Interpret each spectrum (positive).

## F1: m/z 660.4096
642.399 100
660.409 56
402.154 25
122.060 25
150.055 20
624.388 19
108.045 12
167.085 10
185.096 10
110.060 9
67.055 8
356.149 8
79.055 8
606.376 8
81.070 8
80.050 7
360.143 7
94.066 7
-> Ion formula probably C37H58NO9+. (p = 0.86). CE 27.5.

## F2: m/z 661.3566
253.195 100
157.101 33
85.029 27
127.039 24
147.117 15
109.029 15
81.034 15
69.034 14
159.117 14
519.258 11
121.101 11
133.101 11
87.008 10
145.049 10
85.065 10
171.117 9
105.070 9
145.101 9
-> Ion C36H53O11+, likely [M+H]+ of C36H52O11; structure open. (p = 0.97). CE 27.5.

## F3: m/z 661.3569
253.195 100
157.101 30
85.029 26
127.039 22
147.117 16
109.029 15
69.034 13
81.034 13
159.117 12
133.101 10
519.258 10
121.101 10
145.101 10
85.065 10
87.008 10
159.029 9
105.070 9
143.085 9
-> Ion C36H53O11+, likely [M+H]+ of C36H52O11; structure open. (p = 0.97). CE 27.5.

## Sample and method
Source given for the study: Dioscorea bulbifera
Mass spectrometer: Q Exactive
Title: Reference metabolome of Dioscorea bulbifera, several tissues, redundant spectra removed
